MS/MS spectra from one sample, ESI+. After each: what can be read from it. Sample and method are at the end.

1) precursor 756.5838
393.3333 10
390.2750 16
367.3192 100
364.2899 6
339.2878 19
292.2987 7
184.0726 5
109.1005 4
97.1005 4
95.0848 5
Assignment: The ion is C43H83NO7P+. Class: Glycerophospholipids. Estimated probability 0.99. Elutes at 61.2 min.
Assigned peaks: 95.0848 = C7H11+; 184.0726 = C5H15NO4P+; 292.2987 = C20H38N+; 339.2878 = C21H39O3+; 367.3192 = C23H43O3+; 390.2750 = C20H41NO4P+; 393.3333 = C25H45O3+

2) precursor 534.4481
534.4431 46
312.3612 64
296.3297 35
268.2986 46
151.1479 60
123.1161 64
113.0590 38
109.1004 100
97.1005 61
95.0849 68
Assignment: The ion is C33H60NO4+. Estimated probability 0.96. Elutes at 61.1 min.
Assigned peaks: 95.0849 = C7H11+; 97.1005 = C7H13+; 109.1004 = C8H13+; 113.0590 = C6H9O2+; 123.1161 = C9H15+; 151.1479 = C11H19+; 268.2986 = C18H38N+; 296.3297 = C20H42N+; 312.3612 = C21H46N+; 534.4431 = precursor

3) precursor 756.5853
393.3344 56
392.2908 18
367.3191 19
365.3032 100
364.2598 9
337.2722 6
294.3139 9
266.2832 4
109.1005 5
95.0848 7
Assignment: The ion is C43H83NO7P+. Class: Glycerophospholipids. Estimated probability 1.00. Elutes at 62.3 min.
Assigned peaks: 95.0848 = C7H11+; 109.1005 = C8H13+; 266.2832 = C18H36N+; 294.3139 = C20H40N+; 337.2722 = C21H37O3+; 364.2598 = C18H39NO4P+; 365.3032 = C23H41O3+; 367.3191 = C23H43O3+; 392.2908 = C20H43NO4P+; 393.3344 = C25H45O3+

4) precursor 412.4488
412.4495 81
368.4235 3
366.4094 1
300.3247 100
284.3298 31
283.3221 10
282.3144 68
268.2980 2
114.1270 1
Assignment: C27H58NO+; most likely C27H58NO as [M]+. No structure assigned. Class: Organonitrogen compounds. Estimated probability 0.92. Elutes at 67.7 min.
Assigned peaks: 282.3144 = C19H40N+; 284.3298 = C19H42N+; 300.3247 = C19H42NO+; 412.4495 = precursor

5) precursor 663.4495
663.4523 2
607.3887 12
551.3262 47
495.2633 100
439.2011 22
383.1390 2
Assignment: Neutral formula C42H63O4P ([M+H]+); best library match Tris(2,4-di-tert-butylphenyl)phosphate, SMILES CC(C)(C)c1ccc(OP(=O)(Oc2ccc(C(C)(C)C)cc2C(C)(C)C)Oc2ccc(C(C)(C)C)cc2C(C)(C)C)c(C(C)(C)C)c1. Belongs to Organic phosphoric acids and derivatives. Elutes at 63.7 min.
Assigned peaks: 383.1390 = C22H24O4P+; 439.2011 = C26H32O4P+; 495.2633 = C30H40O4P+; 551.3262 = C34H48O4P+; 607.3887 = C38H56O4P+; 663.4523 = precursor

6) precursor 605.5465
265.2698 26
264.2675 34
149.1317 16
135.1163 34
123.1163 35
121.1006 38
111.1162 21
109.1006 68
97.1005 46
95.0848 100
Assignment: C39H73O4+; most likely C39H74O5 as [M+H-H2O]+. No structure assigned. Class: Glycerolipids. Estimated probability 0.92. Elutes at 64.6 min.
Assigned peaks: 95.0848 = C7H11+; 97.1005 = C7H13+; 109.1006 = C8H13+; 111.1162 = C8H15+; 121.1006 = C9H13+; 123.1163 = C9H15+; 135.1163 = C10H15+; 149.1317 = C11H17+

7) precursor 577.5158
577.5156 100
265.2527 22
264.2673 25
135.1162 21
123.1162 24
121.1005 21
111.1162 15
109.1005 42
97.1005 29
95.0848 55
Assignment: The ion is C37H69O4+. Class: Glycerolipids. Estimated probability 1.00. Elutes at 62.4 min.
Assigned peaks: 95.0848 = C7H11+; 97.1005 = C7H13+; 109.1005 = C8H13+; 111.1162 = C8H15+; 121.1005 = C9H13+; 123.1162 = C9H15+; 135.1162 = C10H15+; 577.5156 = precursor

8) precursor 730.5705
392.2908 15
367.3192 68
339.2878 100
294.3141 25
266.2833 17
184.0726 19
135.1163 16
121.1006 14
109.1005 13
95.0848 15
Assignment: The ion is C41H81NO7P+. Class: Glycerophospholipids. Estimated probability 0.99. Elutes at 62.0 min.
Assigned peaks: 95.0848 = C7H11+; 109.1005 = C8H13+; 121.1006 = C9H13+; 135.1163 = C10H15+; 184.0726 = C5H15NO4P+; 266.2833 = C18H36N+; 294.3141 = C20H40N+; 339.2878 = C21H39O3+; 367.3192 = C23H43O3+; 392.2908 = C20H43NO4P+

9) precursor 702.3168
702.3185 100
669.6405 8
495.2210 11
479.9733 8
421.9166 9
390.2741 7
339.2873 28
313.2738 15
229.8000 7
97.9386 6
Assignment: No annotation. Elutes at 60.0 min.

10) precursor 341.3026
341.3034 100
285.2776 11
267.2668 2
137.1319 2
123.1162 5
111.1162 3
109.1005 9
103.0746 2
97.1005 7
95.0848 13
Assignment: The ion is C21H41O3+. Class: Glycerolipids. Estimated probability 1.00. Elutes at 66.2 min.
Assigned peaks: 95.0848 = C7H11+; 97.1005 = C7H13+; 103.0746 = C5H11O2+; 109.1005 = C8H13+; 111.1162 = C8H15+; 123.1162 = C9H15+; 137.1319 = C10H17+; 267.2668 = C18H35O+; 285.2776 = C18H37O2+; 341.3034 = precursor

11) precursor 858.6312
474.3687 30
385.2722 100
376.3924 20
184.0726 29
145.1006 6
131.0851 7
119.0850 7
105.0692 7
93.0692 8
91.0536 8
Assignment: The ion is C51H89NO7P+. Class: Glycerophospholipids. Estimated probability 0.98. Elutes at 63.6 min.
Assigned peaks: 91.0536 = C7H7+; 93.0692 = C7H9+; 105.0692 = C8H9+; 119.0850 = C9H11+; 131.0851 = C10H11+; 145.1006 = C11H13+; 184.0726 = C5H15NO4P+; 376.3924 = C26H50N+; 385.2722 = C25H37O3+

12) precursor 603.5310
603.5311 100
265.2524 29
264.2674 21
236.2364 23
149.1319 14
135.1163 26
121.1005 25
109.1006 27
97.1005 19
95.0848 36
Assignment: C39H71O4+; most likely C39H72O5 as [M+H-H2O]+. No structure assigned. Class: Glycerolipids. Estimated probability 0.94. Elutes at 62.7 min.
Assigned peaks: 95.0848 = C7H11+; 97.1005 = C7H13+; 109.1006 = C8H13+; 121.1005 = C9H13+; 135.1163 = C10H15+; 149.1319 = C11H17+; 265.2524 = C18H33O+; 603.5311 = precursor

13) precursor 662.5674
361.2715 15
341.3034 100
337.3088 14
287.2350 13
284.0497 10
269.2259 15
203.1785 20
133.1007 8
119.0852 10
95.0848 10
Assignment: C41H72O5, [M+NH4]+: DG 18:0_20:4 or an isomer (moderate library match). Chain lengths come from the fragments; sn-positions and double-bond positions are open. Compound class: diacylglycerol. Elutes at 62.6 min.
Assigned peaks: 95.0848 = C7H11+; 119.0852 = C9H11+; 133.1007 = C10H13+; 203.1785 = C15H23+; 269.2259 = C20H29+; 287.2350 = C20H31O+; 341.3034 = C21H41O3+; 361.2715 = C23H37O3+

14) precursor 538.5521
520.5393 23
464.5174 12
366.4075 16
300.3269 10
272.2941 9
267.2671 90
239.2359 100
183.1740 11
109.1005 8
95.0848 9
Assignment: C35H72NO2+; most likely C35H71NO2 as [M+H]+. No structure assigned. Estimated probability 0.75. Elutes at 62.4 min.
Assigned peaks: 95.0848 = C7H11+; 109.1005 = C8H13+; 183.1740 = C12H23O+; 239.2359 = C16H31O+; 267.2671 = C18H35O+; 272.2941 = C17H38NO+; 366.4075 = C25H52N+; 464.5174 = C32H66N+

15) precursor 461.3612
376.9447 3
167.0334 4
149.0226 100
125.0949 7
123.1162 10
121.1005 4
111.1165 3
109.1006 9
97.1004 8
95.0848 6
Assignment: The ion is C29H49O4+. Class: Benzene and substituted derivatives. Estimated probability 0.98. Elutes at 61.1 min.
Assigned peaks: 95.0848 = C7H11+; 97.1004 = C7H13+; 109.1006 = C8H13+; 123.1162 = C9H15+; 125.0949 = C8H13O+; 149.0226 = C8H5O3+

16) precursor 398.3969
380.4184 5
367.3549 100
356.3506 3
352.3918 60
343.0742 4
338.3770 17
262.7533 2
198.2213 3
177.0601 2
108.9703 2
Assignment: C25H52NO2+; most likely C25H51NO2 as [M+H]+. No structure assigned. Estimated probability 0.94. Elutes at 60.4 min.
Possible structures for C25H51NO2 [M+H]+ (probability): CCCCCCCCCCCCCCCCCCCCCC(=O)N(C)CCO (in silico): 10%; other: 90%
Assigned peaks: 338.3770 = C23H48N+; 352.3918 = C24H50N+; 367.3549 = C24H47O2+

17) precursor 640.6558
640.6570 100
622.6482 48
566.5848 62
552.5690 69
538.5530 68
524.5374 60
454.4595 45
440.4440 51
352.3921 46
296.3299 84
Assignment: Formula only (level 4): C41H85NO3, [M+H]+. Elutes at 63.9 min.
Assigned peaks: 296.3299 = C20H42N+; 352.3921 = C24H50N+; 440.4440 = C28H58NO2+; 454.4595 = C29H60NO2+; 524.5374 = C34H70NO2+; 538.5530 = C35H72NO2+; 552.5690 = C36H74NO2+; 566.5848 = C37H76NO2+; 622.6482 = C41H84NO2+; 640.6570 = precursor

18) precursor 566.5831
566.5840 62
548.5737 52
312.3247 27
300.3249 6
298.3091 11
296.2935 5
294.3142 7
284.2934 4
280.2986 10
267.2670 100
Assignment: C37H76NO2+; most likely C37H75NO2 as [M+H]+. No structure assigned. Estimated probability 0.91. Elutes at 63.6 min.
Assigned peaks: 267.2670 = C18H35O+; 280.2986 = C19H38N+; 294.3142 = C20H40N+; 296.2935 = C19H38NO+; 298.3091 = C19H40NO+; 300.3249 = C19H42NO+; 312.3247 = C20H42NO+; 548.5737 = C37H74NO+; 566.5840 = precursor

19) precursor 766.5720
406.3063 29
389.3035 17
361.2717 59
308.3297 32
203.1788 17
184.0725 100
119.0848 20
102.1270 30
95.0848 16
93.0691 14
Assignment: Lipid: PC O-36:5 (C44H80NO7P, [M+H]+). Elutes at 60.6 min.
Assigned peaks: 93.0691 = C7H9+; 95.0848 = C7H11+; 102.1270 = C6H16N+; 119.0848 = C9H11+; 184.0725 = C5H15NO4P+; 203.1788 = C15H23+; 308.3297 = C21H42N+; 361.2717 = C23H37O3+; 389.3035 = C25H41O3+; 406.3063 = C21H45NO4P+

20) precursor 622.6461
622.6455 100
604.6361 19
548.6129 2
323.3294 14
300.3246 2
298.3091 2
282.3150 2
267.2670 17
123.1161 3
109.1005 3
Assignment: C41H84NO2+; most likely C41H83NO2 as [M+H]+. No structure assigned. Estimated probability 0.83. Elutes at 67.7 min.
Assigned peaks: 109.1005 = C8H13+; 123.1161 = C9H15+; 267.2670 = C18H35O+; 282.3150 = C19H40N+; 298.3091 = C19H40NO+; 300.3246 = C19H42NO+; 323.3294 = C22H43O+; 604.6361 = C41H82NO+; 622.6455 = precursor

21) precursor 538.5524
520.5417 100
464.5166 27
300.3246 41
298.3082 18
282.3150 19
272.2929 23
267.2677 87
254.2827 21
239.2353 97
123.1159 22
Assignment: C35H72NO2+; most likely C35H71NO2 as [M+H]+. No structure assigned. Estimated probability 0.84. Elutes at 63.4 min.
Possible structures for C35H71NO2 [M+H]+ (probability): 2-(heptadecylamino)octadec-4-ene-1,3-diol, CCCCCCCCCCCCCC=CC(O)C(CO)NCCCCCCCCCCCCCCCCC: 14%; other: 86%
Assigned peaks: 123.1159 = C9H15+; 239.2353 = C16H31O+; 254.2827 = C17H36N+; 267.2677 = C18H35O+; 272.2929 = C17H38NO+; 282.3150 = C19H40N+; 298.3082 = C19H40NO+; 300.3246 = C19H42NO+; 464.5166 = C32H66N+; 520.5417 = C35H70NO+

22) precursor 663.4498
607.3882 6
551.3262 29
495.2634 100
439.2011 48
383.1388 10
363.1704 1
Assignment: [M+H]+, C42H63O4P, CC(C)(C)c1cc(C(C)(C)C)ccc1OP(=O)(Oc1ccc(C(C)(C)C)cc1C(C)(C)C)Oc1ccc(C(C)(C)C)cc1C(C)(C)C, Tris(2,4-di-tert-butylphenyl)phosphate [level 2] Isomers are not excluded. Belongs to Organic phosphoric acids and derivatives. Elutes at 62.2 min.
Assigned peaks: 383.1388 = C22H24O4P+; 439.2011 = C26H32O4P+; 495.2634 = C30H40O4P+; 551.3262 = C34H48O4P+; 607.3882 = C38H56O4P+

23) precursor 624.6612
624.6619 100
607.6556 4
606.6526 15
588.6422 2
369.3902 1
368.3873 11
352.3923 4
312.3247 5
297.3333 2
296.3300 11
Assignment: C41H86NO2+; most likely C41H85NO2 as [M+H]+. No structure assigned. Estimated probability 0.90. Elutes at 64.1 min.
Assigned peaks: 296.3300 = C20H42N+; 312.3247 = C20H42NO+; 352.3923 = C24H50N+; 368.3873 = C24H50NO+; 588.6422 = C41H82N+; 606.6526 = C41H84NO+; 624.6619 = precursor

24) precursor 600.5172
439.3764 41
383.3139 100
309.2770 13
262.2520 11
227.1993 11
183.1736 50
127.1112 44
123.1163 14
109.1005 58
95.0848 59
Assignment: [M+NH4]+ of TG 32:0, C35H66O6 (rule-based lipid annotation). Elutes at 60.8 min.
Assigned peaks: 95.0848 = C7H11+; 109.1005 = C8H13+; 123.1163 = C9H15+; 127.1112 = C8H15O+; 183.1736 = C12H23O+; 227.1993 = C14H27O2+; 262.2520 = C18H32N+; 309.2770 = C20H37O2+; 383.3139 = C23H43O4+; 439.3764 = C27H51O4+

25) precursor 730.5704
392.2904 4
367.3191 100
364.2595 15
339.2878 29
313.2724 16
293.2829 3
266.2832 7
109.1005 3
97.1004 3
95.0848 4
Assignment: The ion is C41H81NO7P+. Class: Glycerophospholipids. Estimated probability 0.99. Elutes at 60.9 min.
Assigned peaks: 266.2832 = C18H36N+; 313.2724 = C19H37O3+; 339.2878 = C21H39O3+; 364.2595 = C18H39NO4P+; 367.3191 = C23H43O3+; 392.2904 = C20H43NO4P+

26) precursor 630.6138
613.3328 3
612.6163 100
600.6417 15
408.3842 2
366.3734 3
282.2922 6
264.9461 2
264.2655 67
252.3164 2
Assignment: Head-group and chain ions give ceramide: Cer 18:1;O2/24:1, C42H81NO3, [M+H-H2O]+. Elutes at 64.6 min.

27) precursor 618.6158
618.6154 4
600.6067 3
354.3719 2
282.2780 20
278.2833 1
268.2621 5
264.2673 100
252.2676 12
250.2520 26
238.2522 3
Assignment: Lipid: Cer 18:1;O2/23:0 (C41H81NO3, [M+H-H2O]+). Double-bond positions are not determined. Elutes at 65.8 min.
Assigned peaks: 250.2520 = C17H32N+; 252.2676 = C17H34N+; 264.2673 = C18H34N+; 268.2621 = C17H34NO+; 282.2780 = C18H36NO+; 618.6154 = precursor

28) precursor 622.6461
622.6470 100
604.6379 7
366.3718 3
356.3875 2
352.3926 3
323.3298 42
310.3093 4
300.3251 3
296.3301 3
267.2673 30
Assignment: Ion formula probably C41H84NO2+. Estimated probability 0.86. Elutes at 66.8 min.
Assigned peaks: 267.2673 = C18H35O+; 296.3301 = C20H42N+; 300.3251 = C19H42NO+; 310.3093 = C20H40NO+; 323.3298 = C22H43O+; 352.3926 = C24H50N+; 356.3875 = C23H50NO+; 366.3718 = C24H48NO+; 604.6379 = C41H82NO+; 622.6470 = precursor

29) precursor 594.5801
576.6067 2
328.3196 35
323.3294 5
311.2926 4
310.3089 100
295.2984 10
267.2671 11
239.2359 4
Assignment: C38H76NO3+; most likely C38H75NO3 as [M+H]+. No structure assigned. Class: Fatty Acyls. Estimated probability 0.97. Elutes at 64.7 min.
Possible structures for C38H75NO3 [M+H]+ (probability): 2-(octadecanoylamino)ethyl octadecanoate, CCCCCCCCCCCCCCCCCC(=O)NCCOC(=O)CCCCCCCCCCCCCCCCC: 18%; N-(2-hydroxyethyl)-N-octadecanoyloctadecanamide, CCCCCCCCCCCCCCCCCC(=O)N(CCO)C(=O)CCCCCCCCCCCCCCCCC: 3%; other: 79%
Assigned peaks: 239.2359 = C16H31O+; 267.2671 = C18H35O+; 295.2984 = C20H39O+; 310.3089 = C20H40NO+; 311.2926 = C20H39O2+; 323.3294 = C22H43O+; 328.3196 = C20H42NO2+

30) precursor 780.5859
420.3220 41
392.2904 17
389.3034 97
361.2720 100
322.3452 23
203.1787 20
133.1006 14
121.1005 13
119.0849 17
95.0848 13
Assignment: The ion is C45H83NO7P+. Class: Glycerophospholipids. Estimated probability 1.00. Elutes at 61.7 min.
Assigned peaks: 95.0848 = C7H11+; 119.0849 = C9H11+; 121.1005 = C9H13+; 133.1006 = C10H13+; 203.1787 = C15H23+; 322.3452 = C22H44N+; 361.2720 = C23H37O3+; 389.3034 = C25H41O3+; 392.2904 = C20H43NO4P+; 420.3220 = C22H47NO4P+

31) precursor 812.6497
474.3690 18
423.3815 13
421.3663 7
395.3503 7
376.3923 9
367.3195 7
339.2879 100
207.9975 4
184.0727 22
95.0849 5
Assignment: C47H91NO7P+; most likely C47H90NO7P as [M+H]+. No structure assigned. Class: Glycerophospholipids. Estimated probability 0.99. Elutes at 65.7 min.
Assigned peaks: 95.0849 = C7H11+; 184.0727 = C5H15NO4P+; 339.2879 = C21H39O3+; 367.3195 = C23H43O3+; 376.3923 = C26H50N+; 395.3503 = C25H47O3+; 421.3663 = C27H49O3+; 423.3815 = C27H51O3+; 474.3690 = C26H53NO4P+

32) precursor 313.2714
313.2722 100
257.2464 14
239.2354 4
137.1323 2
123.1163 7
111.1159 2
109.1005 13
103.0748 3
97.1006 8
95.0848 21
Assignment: The ion is C19H37O3+. Class: Glycerolipids. Estimated probability 1.00. Elutes at 64.5 min.
Assigned peaks: 95.0848 = C7H11+; 97.1006 = C7H13+; 103.0748 = C5H11O2+; 109.1005 = C8H13+; 111.1159 = C8H15+; 123.1163 = C9H15+; 137.1323 = C10H17+; 239.2354 = C16H31O+; 257.2464 = C16H33O2+; 313.2722 = precursor

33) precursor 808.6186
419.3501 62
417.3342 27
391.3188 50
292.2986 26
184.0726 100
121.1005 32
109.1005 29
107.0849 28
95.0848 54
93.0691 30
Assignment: The ion is C47H87NO7P+. Class: Glycerophospholipids. Estimated probability 0.96. Elutes at 62.9 min.
Assigned peaks: 93.0691 = C7H9+; 95.0848 = C7H11+; 107.0849 = C8H11+; 109.1005 = C8H13+; 121.1005 = C9H13+; 184.0726 = C5H15NO4P+; 292.2986 = C20H38N+; 391.3188 = C25H43O3+; 417.3342 = C27H45O3+; 419.3501 = C27H47O3+

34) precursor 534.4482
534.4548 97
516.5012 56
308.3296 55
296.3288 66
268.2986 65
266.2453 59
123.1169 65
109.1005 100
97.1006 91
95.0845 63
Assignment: The ion is C33H60NO4+. Estimated probability 0.91. Elutes at 66.4 min.
Assigned peaks: 95.0845 = C7H11+; 97.1006 = C7H13+; 109.1005 = C8H13+; 123.1169 = C9H15+; 268.2986 = C18H38N+; 296.3288 = C20H42N+; 308.3296 = C21H42N+; 534.4548 = precursor

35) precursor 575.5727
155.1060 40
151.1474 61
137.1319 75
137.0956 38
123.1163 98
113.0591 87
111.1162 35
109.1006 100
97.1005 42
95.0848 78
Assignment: Ion formula probably C39H75O2+. Estimated probability 0.56. Elutes at 65.0 min.
Assigned peaks: 95.0848 = C7H11+; 97.1005 = C7H13+; 109.1006 = C8H13+; 111.1162 = C8H15+; 113.0591 = C6H9O2+; 123.1163 = C9H15+; 137.0956 = C9H13O+; 137.1319 = C10H17+; 151.1474 = C11H19+; 155.1060 = C9H15O2+

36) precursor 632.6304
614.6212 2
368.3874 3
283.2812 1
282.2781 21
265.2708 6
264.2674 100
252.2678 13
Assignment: ceramide; Cer 18:1;O2/24:0; C42H83NO3; [M+H-H2O]+. Double-bond positions are not determined. Elutes at 66.5 min.
Assigned peaks: 252.2678 = C17H34N+; 264.2674 = C18H34N+; 282.2781 = C18H36NO+

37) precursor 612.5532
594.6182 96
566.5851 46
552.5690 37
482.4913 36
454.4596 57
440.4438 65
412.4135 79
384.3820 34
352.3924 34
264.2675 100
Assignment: The ion is C37H74NO5+. Class: Glycerolipids. Estimated probability 1.00. Elutes at 62.2 min.
Assigned peaks: 264.2675 = C18H34N+; 352.3924 = C24H50N+; 384.3820 = C24H50NO2+; 412.4135 = C26H54NO2+; 440.4438 = C28H58NO2+; 454.4596 = C29H60NO2+; 482.4913 = C31H64NO2+

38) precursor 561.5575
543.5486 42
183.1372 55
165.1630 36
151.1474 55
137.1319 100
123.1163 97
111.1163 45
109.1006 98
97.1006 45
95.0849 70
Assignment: Ion formula probably C38H73O2+. Estimated probability 0.78. Elutes at 64.6 min.
Assigned peaks: 95.0849 = C7H11+; 97.1006 = C7H13+; 109.1006 = C8H13+; 111.1163 = C8H15+; 123.1163 = C9H15+; 137.1319 = C10H17+; 151.1474 = C11H19+; 165.1630 = C12H21+; 183.1372 = C11H19O2+; 543.5486 = C38H71O+

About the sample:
Organism or sample type: Homo sapiens
Mass spectrometer: LTQ Orbitrap Velos
Method: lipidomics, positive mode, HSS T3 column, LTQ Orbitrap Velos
Time: 12 h
Extract: MPLEx chloroform phase (lipids)
Material: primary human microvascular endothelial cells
Treatment: icMERS-CoV infection
Data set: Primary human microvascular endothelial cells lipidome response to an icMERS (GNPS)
